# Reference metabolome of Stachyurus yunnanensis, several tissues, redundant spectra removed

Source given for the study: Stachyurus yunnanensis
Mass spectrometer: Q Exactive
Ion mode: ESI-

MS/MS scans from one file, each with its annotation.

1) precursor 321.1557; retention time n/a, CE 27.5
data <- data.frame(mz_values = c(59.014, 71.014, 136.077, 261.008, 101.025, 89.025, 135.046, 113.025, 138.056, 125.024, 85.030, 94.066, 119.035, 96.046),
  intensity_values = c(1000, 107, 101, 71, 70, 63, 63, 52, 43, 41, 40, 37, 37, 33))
Ion formula C14H25O8-; adduct and structure open. Confidence 1.00.
Peak assignments: 135.046 C8H7O2-; 125.024 C6H5O3-; 113.025 C5H5O3-; 101.025 C4H5O3-; 89.025 C3H5O3-; 85.030 C4H5O2-; 71.014 C3H3O2-; 59.014 C2H3O2-

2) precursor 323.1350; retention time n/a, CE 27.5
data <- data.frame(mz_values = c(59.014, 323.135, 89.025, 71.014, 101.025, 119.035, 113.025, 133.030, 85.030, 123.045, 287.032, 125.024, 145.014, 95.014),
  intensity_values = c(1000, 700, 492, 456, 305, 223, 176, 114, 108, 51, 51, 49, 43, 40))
Ion formula C13H23O9-; adduct and structure open. Confidence 1.00.
Peak assignments: 323.135 C13H23O9- precursor; 145.014 C5H5O5-; 133.030 C8H5O2-; 125.024 C6H5O3-; 123.045 C7H7O2-; 119.035 C4H7O4-; 113.025 C5H5O3-; 101.025 C4H5O3-; 95.014 C5H3O2-; 89.025 C3H5O3-; 85.030 C4H5O2-; 71.014 C3H3O2-; 59.014 C2H3O2-

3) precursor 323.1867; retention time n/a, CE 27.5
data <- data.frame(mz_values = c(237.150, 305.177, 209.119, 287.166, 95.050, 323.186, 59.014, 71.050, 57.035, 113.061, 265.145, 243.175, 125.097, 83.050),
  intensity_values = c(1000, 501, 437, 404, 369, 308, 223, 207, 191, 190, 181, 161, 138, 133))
Likely formula C18H28O5 ([M-H]-, ion C18H27O5-). Confidence 0.95.
Peak assignments: 323.186 C18H27O5- precursor; 305.177 C18H25O4-; 287.166 C18H23O3-; 265.145 C15H21O4-; 243.175 C17H23O-; 237.150 C14H21O3-; 209.119 C12H17O3-; 125.097 C8H13O-; 113.061 C6H9O2-; 95.050 C6H7O-; 83.050 C5H7O-; 71.050 C4H7O-; 59.014 C2H3O2-; 57.035 C3H5O-

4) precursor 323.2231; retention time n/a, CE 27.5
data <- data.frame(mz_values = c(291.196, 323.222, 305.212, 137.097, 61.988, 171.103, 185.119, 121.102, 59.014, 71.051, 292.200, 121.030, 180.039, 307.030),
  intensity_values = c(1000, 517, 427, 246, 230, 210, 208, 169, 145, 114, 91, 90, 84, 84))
Ion formula C19H31O4-; adduct and structure open. Confidence 1.00.
Peak assignments: 323.222 C19H31O4- precursor; 305.212 C19H29O3-; 291.196 C18H27O3-; 185.119 C10H17O3-; 171.103 C9H15O3-; 137.097 C9H13O-; 121.102 C9H13-; 121.030 C7H5O2-; 71.051 C4H7O-; 59.014 C2H3O2-

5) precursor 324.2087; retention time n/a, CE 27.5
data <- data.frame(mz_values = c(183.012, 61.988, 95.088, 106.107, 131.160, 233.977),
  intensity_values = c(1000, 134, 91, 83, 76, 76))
Unassigned.

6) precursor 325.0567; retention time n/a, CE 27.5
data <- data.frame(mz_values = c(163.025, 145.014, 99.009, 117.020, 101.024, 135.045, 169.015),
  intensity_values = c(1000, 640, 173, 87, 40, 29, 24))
Likely formula C14H14O9 ([M-H]-, ion C14H13O9-). Likely class: Cinnamic acids and derivatives. Confidence 1.00.
Candidates for C14H14O9 [M-H]-, with the chance of each: O=C(C=Cc1ccc(O)c(O)c1)OC(CC(O)C(=O)O)C(=O)O (in silico) (14%); none of these (86%)
Peak assignments: 163.025 C5H7O6-; 145.014 C5H5O5-; 117.020 C4H5O4-; 101.024 C4H5O3-; 99.009 C4H3O3-

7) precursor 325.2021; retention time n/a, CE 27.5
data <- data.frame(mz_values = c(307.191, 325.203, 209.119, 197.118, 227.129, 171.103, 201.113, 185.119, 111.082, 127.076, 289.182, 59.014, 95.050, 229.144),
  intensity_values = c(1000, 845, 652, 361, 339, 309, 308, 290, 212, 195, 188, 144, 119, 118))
Likely formula C18H30O5 ([M-H]-, ion C18H29O5-). Confidence 0.98.
Peak assignments: 325.203 C18H29O5- precursor; 307.191 C18H27O4-; 289.182 C18H25O3-; 227.129 C12H19O4-; 209.119 C12H17O3-; 201.113 C10H17O4-; 197.118 C11H17O3-; 185.119 C10H17O3-; 171.103 C9H15O3-; 127.076 C7H11O2-; 111.082 C7H11O-; 95.050 C6H7O-; 59.014 C2H3O2-

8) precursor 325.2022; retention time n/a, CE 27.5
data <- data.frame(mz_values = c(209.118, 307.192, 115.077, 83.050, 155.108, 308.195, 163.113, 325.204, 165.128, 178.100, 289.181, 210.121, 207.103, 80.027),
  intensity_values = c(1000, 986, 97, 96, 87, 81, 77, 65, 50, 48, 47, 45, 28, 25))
Likely formula C18H30O5 ([M-H]-, ion C18H29O5-). Confidence 0.94.
Peak assignments: 325.204 C18H29O5- precursor; 307.192 C18H27O4-; 289.181 C18H25O3-; 209.118 C12H17O3-; 165.128 C11H17O-; 163.113 C11H15O-; 155.108 C9H15O2-; 115.077 C6H11O2-; 83.050 C5H7O-

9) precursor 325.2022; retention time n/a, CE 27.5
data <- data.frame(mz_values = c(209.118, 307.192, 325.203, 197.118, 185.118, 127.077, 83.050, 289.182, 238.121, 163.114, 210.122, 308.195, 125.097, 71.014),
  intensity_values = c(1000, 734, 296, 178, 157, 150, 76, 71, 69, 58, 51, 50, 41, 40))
Likely formula C18H30O5 ([M-H]-, ion C18H29O5-). Confidence 0.99.
Peak assignments: 325.203 C18H29O5- precursor; 307.192 C18H27O4-; 289.182 C18H25O3-; 209.118 C12H17O3-; 197.118 C11H17O3-; 185.118 C10H17O3-; 163.114 C11H15O-; 127.077 C7H11O2-; 125.097 C8H13O-; 83.050 C5H7O-; 71.014 C3H3O2-

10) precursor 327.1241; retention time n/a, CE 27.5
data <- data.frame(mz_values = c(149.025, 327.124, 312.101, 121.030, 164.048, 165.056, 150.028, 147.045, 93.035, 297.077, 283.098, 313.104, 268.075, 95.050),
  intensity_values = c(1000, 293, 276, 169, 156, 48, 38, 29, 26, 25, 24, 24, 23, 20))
Likely formula C19H20O5 ([M-H]-, ion C19H19O5-). Confidence 0.99.
Peak assignments: 327.124 C19H19O5- precursor; 312.101 C18H16O5-•; 165.056 C9H9O3-; 164.048 C9H8O3-•; 149.025 C8H5O3-; 121.030 C7H5O2-

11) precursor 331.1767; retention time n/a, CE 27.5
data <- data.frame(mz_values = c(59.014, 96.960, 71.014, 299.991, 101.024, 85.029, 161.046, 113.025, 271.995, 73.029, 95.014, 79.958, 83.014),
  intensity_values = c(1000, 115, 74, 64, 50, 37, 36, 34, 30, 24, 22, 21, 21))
Likely formula C16H28O7 ([M-H]-, ion C16H27O7-). Confidence 0.94.
Peak assignments: 101.024 C4H5O3-; 71.014 C3H3O2-; 59.014 C2H3O2-

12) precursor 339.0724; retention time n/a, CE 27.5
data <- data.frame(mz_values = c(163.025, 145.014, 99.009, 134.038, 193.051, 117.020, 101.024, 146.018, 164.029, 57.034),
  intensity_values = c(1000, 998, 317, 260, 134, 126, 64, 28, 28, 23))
Likely formula C15H16O9 ([M-H]-, ion C15H15O9-). Confidence 1.00.
Candidates for C15H16O9 [M-H]-, with the chance of each: COc1cc(C=CC(=O)OC(CC(O)C(=O)O)C(=O)O)ccc1O (in silico) (16%); none of these (84%)
Peak assignments: 193.051 C10H9O4-; 163.025 C5H7O6-; 145.014 C5H5O5-; 134.038 C8H6O2-•; 117.020 C4H5O4-; 101.024 C4H5O3-; 99.009 C4H3O3-

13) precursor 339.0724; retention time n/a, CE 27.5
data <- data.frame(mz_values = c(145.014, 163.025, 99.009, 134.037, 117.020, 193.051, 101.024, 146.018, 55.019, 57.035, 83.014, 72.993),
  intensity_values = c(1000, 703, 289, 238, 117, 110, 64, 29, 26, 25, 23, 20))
Likely formula C15H16O9 ([M-H]-, ion C15H15O9-). Confidence 1.00.
Candidates for C15H16O9 [M-H]-, with the chance of each: COc1cc(C=CC(=O)OC(CC(O)C(=O)O)C(=O)O)ccc1O (in silico) (16%); none of these (84%)
Peak assignments: 193.051 C10H9O4-; 163.025 C5H7O6-; 145.014 C5H5O5-; 134.037 C8H6O2-•; 117.020 C4H5O4-; 101.024 C4H5O3-; 99.009 C4H3O3-

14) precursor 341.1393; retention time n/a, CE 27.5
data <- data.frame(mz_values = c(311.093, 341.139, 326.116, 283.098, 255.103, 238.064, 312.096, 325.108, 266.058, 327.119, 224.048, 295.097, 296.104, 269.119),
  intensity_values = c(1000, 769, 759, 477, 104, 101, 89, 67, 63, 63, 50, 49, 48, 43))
Level 3: related to the [M-H]- ion of 3-(3,4-dimethoxyphenyl)-6-hydroxy-4-methyl-2H-chromen-2-one, COc1ccc(-c2c(C)c3cc(O)ccc3oc2=O)cc1OC, with +C2H6 (+30.0470 Da). Likely C20H22O5, observed as [M-H]-. Treat the relationship as a lead only.
Peak assignments: 341.139 C20H21O5- precursor; 326.116 C19H18O5-•; 325.108 C19H17O5-; 311.093 C18H15O5-; 295.097 C18H15O4-; 283.098 C17H15O4-; 269.119 C17H17O3-; 255.103 C16H15O3-; 238.064 C15H10O3-•

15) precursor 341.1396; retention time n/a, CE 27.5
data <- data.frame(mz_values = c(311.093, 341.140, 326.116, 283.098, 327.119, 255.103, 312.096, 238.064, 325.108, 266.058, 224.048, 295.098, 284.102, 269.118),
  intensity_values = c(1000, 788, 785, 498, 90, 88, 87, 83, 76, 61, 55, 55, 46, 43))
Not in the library, but it fragments like 3-(3,4-dimethoxyphenyl)-6-hydroxy-4-methyl-2H-chromen-2-one (COc1ccc(-c2c(C)c3cc(O)ccc3oc2=O)cc1OC) offset by +30.0470 = +C2H6. Formula C20H22O5, [M-H]-. Treat the relationship as a lead only.
Peak assignments: 341.140 C20H21O5- precursor; 326.116 C19H18O5-•; 325.108 C19H17O5-; 311.093 C18H15O5-; 295.098 C18H15O4-; 283.098 C17H15O4-; 269.118 C17H17O3-; 255.103 C16H15O3-

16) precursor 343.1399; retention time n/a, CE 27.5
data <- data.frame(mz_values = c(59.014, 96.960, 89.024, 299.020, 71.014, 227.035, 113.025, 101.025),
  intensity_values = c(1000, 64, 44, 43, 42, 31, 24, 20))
Ion formula C16H23O8-; adduct and structure open. Confidence 1.00.
Peak assignments: 89.024 C3H5O3-; 71.014 C3H3O2-; 59.014 C2H3O2-

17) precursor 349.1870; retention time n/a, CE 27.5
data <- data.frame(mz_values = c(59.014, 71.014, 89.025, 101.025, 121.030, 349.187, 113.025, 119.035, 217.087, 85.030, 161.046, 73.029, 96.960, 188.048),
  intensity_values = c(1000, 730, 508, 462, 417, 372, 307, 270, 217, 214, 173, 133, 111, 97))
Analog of 2-(6-hydroxy-2,6-dimethylocta-2,7-dienoxy)-6-(hydroxymethyl)oxane-3,4,5-triol (C=CC(C)(O)CCC=C(C)COC1OC(CO)C(O)C(O)C1O); mass difference +18.0106, +H2O. That gives C16H29O8-. Likely change: water added: a hydrated form, or a less dehydrated ion of the same compound. Treat the relationship as a lead only.
Peak assignments: 349.187 C16H29O8- precursor; 161.046 C6H9O5-; 119.035 C4H7O4-; 113.025 C5H5O3-; 101.025 C4H5O3-; 89.025 C3H5O3-; 85.030 C4H5O2-; 73.029 C3H5O2-; 71.014 C3H3O2-; 59.014 C2H3O2-

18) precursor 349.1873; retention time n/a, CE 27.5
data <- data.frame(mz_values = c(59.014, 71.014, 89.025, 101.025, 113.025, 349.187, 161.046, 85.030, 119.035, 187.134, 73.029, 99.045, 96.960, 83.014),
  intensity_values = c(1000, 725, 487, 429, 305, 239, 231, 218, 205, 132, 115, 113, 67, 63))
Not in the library, but it fragments like 2-(6-hydroxy-2,6-dimethylocta-2,7-dienoxy)-6-(hydroxymethyl)oxane-3,4,5-triol (C=CC(C)(O)CCC=C(C)COC1OC(CO)C(O)C(O)C1O) offset by +18.0106 = +H2O. That gives C16H29O8-. Probably water added: a hydrated form, or a less dehydrated ion of the same compound; the site is not known.
Peak assignments: 349.187 C16H29O8- precursor; 187.134 C10H19O3-; 161.046 C6H9O5-; 119.035 C4H7O4-; 113.025 C5H5O3-; 101.025 C4H5O3-; 89.025 C3H5O3-; 85.030 C4H5O2-; 83.014 C4H3O2-; 73.029 C3H5O2-; 71.014 C3H3O2-; 59.014 C2H3O2-

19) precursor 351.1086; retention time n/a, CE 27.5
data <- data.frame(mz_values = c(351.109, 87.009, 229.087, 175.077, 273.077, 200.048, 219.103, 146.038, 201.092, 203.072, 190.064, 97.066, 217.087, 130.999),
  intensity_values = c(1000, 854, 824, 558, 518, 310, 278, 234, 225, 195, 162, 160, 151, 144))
Ion formula C17H19O8-; adduct and structure open. Confidence 1.00.
Peak assignments: 351.109 C17H19O8- precursor; 273.077 C15H13O5-; 229.087 C14H13O3-; 219.103 C13H15O3-; 217.087 C13H13O3-; 203.072 C12H11O3-; 201.092 C13H13O2-; 200.048 C12H8O3-•; 190.064 C11H10O3-•; 175.077 C11H11O2-; 146.038 C9H6O2-•; 130.999 C4H3O5-; 97.066 C6H9O-; 87.009 C3H3O3-

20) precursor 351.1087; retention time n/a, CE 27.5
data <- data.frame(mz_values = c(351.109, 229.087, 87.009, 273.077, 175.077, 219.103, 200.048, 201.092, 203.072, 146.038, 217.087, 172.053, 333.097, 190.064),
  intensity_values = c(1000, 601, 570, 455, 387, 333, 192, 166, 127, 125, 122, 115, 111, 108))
Ion formula C17H19O8-; adduct and structure open. Confidence 1.00.
Peak assignments: 351.109 C17H19O8- precursor; 273.077 C15H13O5-; 229.087 C14H13O3-; 219.103 C13H15O3-; 217.087 C13H13O3-; 203.072 C12H11O3-; 201.092 C13H13O2-; 200.048 C12H8O3-•; 190.064 C11H10O3-•; 175.077 C11H11O2-; 172.053 C11H8O2-•; 146.038 C9H6O2-•; 87.009 C3H3O3-

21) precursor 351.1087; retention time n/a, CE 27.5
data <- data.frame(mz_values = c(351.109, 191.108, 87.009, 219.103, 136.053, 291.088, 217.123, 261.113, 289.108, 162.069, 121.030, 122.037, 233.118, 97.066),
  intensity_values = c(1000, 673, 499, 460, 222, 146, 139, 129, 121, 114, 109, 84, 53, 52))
Ion formula C17H19O8-; adduct and structure open. Confidence 0.99.
Peak assignments: 351.109 C17H19O8- precursor; 291.088 C15H15O6-; 289.108 C16H17O5-; 261.113 C15H17O4-; 233.118 C14H17O3-; 219.103 C13H15O3-; 217.123 C14H17O2-; 191.108 C12H15O2-; 162.069 C10H10O2-•; 136.053 C8H8O2-•; 122.037 C7H6O2-•; 121.030 C7H5O2-; 97.066 C6H9O-; 87.009 C3H3O3-

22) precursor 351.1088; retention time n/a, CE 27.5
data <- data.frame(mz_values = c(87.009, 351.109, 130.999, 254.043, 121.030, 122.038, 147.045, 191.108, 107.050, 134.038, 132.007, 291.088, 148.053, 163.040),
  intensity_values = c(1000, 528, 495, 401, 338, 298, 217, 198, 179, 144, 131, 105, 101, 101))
Ion formula C17H19O8-; adduct and structure open. Confidence 0.99.
Peak assignments: 351.109 C17H19O8- precursor; 291.088 C15H15O6-; 254.043 C11H10O7-•; 191.108 C12H15O2-; 163.040 C9H7O3-; 148.053 C9H8O2-•; 147.045 C9H7O2-; 134.038 C8H6O2-•; 130.999 C4H3O5-; 122.038 C7H6O2-•; 121.030 C7H5O2-; 107.050 C7H7O-; 87.009 C3H3O3-

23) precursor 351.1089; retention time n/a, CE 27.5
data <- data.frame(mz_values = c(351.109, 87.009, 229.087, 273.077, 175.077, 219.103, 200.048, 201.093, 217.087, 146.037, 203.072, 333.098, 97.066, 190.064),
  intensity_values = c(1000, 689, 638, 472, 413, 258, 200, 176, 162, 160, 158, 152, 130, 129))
Ion formula C17H19O8-; adduct and structure open. Confidence 1.00.
Peak assignments: 351.109 C17H19O8- precursor; 333.098 C17H17O7-; 273.077 C15H13O5-; 229.087 C14H13O3-; 219.103 C13H15O3-; 217.087 C13H13O3-; 203.072 C12H11O3-; 201.093 C13H13O2-; 200.048 C12H8O3-•; 190.064 C11H10O3-•; 175.077 C11H11O2-; 146.037 C9H6O2-•; 97.066 C6H9O-; 87.009 C3H3O3-

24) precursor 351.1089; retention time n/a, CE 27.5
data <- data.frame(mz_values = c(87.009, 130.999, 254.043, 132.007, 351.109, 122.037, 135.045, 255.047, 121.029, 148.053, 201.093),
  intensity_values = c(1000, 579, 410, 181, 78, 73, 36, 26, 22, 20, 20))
Ion formula C17H19O8-; adduct and structure open. Confidence 0.98.
Peak assignments: 351.109 C17H19O8- precursor; 254.043 C11H10O7-•; 130.999 C4H3O5-; 87.009 C3H3O3-

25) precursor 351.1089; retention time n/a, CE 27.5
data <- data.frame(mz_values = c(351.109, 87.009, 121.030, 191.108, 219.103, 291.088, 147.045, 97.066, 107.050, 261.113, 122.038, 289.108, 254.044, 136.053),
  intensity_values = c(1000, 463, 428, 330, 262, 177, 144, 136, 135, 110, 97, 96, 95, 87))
Ion formula C17H19O8-; adduct and structure open. Confidence 0.99.
Peak assignments: 351.109 C17H19O8- precursor; 291.088 C15H15O6-; 289.108 C16H17O5-; 261.113 C15H17O4-; 254.044 C11H10O7-•; 219.103 C13H15O3-; 191.108 C12H15O2-; 147.045 C9H7O2-; 136.053 C8H8O2-•; 122.038 C7H6O2-•; 121.030 C7H5O2-; 107.050 C7H7O-; 97.066 C6H9O-; 87.009 C3H3O3-

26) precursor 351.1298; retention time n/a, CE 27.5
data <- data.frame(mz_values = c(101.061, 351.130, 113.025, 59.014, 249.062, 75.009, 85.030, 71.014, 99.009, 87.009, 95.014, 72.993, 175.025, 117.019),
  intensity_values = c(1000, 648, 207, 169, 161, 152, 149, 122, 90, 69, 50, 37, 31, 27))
Likely formula C14H24O10 ([M-H]-, ion C14H23O10-). Confidence 0.99.
Peak assignments: 351.130 C14H23O10- precursor; 249.062 C9H13O8-; 113.025 C5H5O3-; 101.061 C5H9O2-; 99.009 C4H3O3-; 95.014 C5H3O2-; 87.009 C3H3O3-; 85.030 C4H5O2-; 75.009 C2H3O3-; 71.014 C3H3O2-; 59.014 C2H3O2-

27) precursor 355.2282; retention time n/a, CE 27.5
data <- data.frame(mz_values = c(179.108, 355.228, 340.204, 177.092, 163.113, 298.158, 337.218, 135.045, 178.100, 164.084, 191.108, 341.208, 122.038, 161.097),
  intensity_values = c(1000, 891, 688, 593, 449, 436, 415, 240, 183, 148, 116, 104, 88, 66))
Likely formula C23H32O3 ([M-H]-, ion C23H31O3-). Confidence 0.99.
Peak assignments: 355.228 C23H31O3- precursor; 340.204 C22H28O3-•; 337.218 C23H29O2-; 298.158 C19H22O3-•; 191.108 C12H15O2-; 179.108 C11H15O2-; 178.100 C11H14O2-•; 177.092 C11H13O2-; 164.084 C10H12O2-•; 163.113 C11H15O-; 161.097 C11H13O-; 135.045 C8H7O2-

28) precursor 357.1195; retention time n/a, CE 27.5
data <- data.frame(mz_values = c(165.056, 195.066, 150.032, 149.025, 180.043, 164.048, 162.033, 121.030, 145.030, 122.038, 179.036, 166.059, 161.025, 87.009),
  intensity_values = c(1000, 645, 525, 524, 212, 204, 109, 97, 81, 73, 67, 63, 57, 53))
Likely formula C16H22O9 ([M-H]-, ion C16H21O9-). Confidence 0.99.
Peak assignments: 195.066 C10H11O4-; 180.043 C9H8O4-•; 179.036 C9H7O4-; 165.056 C9H9O3-; 164.048 C9H8O3-•; 162.033 C9H6O3-•; 161.025 C9H5O3-; 150.032 C8H6O3-•; 149.025 C8H5O3-; 145.030 C9H5O2-; 121.030 C7H5O2-; 87.009 C3H3O3-

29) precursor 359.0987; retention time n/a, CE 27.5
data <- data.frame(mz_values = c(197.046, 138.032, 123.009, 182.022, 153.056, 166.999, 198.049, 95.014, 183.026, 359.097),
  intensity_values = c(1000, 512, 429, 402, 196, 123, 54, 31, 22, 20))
Likely formula C15H20O10 ([M-H]-, ion C15H19O10-). Likely class: Tannins. Confidence 0.99.
Peak assignments: 359.097 C15H19O10- precursor; 197.046 C9H9O5-; 182.022 C8H6O5-•; 153.056 C8H9O3-; 138.032 C7H6O3-•

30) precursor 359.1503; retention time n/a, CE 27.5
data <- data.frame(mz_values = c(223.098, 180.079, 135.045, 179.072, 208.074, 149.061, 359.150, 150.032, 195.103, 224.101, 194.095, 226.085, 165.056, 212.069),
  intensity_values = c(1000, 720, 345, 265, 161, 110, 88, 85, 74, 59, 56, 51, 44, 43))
Ion formula C20H23O6-; adduct and structure open. Confidence 1.00.
Peak assignments: 359.150 C20H23O6- precursor; 223.098 C12H15O4-; 208.074 C11H12O4-•; 195.103 C11H15O3-; 180.079 C10H12O3-•; 179.072 C10H11O3-; 165.056 C9H9O3-; 149.061 C9H9O2-; 135.045 C8H7O2-

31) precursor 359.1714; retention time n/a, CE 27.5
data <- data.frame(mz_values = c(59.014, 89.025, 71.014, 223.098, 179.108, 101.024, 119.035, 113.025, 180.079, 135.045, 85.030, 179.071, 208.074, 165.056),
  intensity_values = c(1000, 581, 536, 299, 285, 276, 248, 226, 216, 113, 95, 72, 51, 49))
Likely formula C17H28O8 ([M-H]-, ion C17H27O8-). Confidence 0.95.
Peak assignments: 223.098 C12H15O4-; 180.079 C10H12O3-•; 179.108 C11H15O2-; 179.071 C10H11O3-; 165.056 C9H9O3-; 135.045 C8H7O2-; 119.035 C4H7O4-; 113.025 C5H5O3-; 101.024 C4H5O3-; 89.025 C3H5O3-; 85.030 C4H5O2-; 71.014 C3H3O2-; 59.014 C2H3O2-

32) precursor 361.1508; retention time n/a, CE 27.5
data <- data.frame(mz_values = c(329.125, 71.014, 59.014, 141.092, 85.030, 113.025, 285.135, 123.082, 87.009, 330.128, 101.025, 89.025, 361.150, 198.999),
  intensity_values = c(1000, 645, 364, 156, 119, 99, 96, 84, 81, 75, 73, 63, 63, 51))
Likely formula C16H26O9 ([M-H]-, ion C16H25O9-). Confidence 0.99.
Peak assignments: 361.150 C16H25O9- precursor; 329.125 C15H21O8-; 285.135 C14H21O6-; 141.092 C8H13O2-; 123.082 C8H11O-; 113.025 C5H5O3-; 101.025 C4H5O3-; 89.025 C3H5O3-; 87.009 C3H3O3-; 85.030 C4H5O2-; 71.014 C3H3O2-; 59.014 C2H3O2-

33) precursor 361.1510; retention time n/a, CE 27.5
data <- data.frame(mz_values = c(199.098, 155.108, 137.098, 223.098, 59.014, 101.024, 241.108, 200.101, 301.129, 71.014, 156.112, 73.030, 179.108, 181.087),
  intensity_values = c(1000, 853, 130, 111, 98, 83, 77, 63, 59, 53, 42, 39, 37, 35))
Likely formula C16H26O9 ([M-H]-, ion C16H25O9-). Confidence 0.97.
Candidates for C16H26O9 [M-H]-, with the chance of each: CC(=CCCC(C)CC(=O)O)C(=O)OC1OC(CO)C(O)C(O)C1O (in silico) (7%); CC(CC=CCC(C)C(=O)OC1OC(CO)C(O)C(O)C1O)C(=O)O (in silico) (3%); none of these (90%)
Peak assignments: 301.129 C14H21O7-; 241.108 C12H17O5-; 223.098 C12H15O4-; 199.098 C10H15O4-; 155.108 C9H15O2-; 137.098 C9H13O-; 101.024 C4H5O3-; 71.014 C3H3O2-; 59.014 C2H3O2-
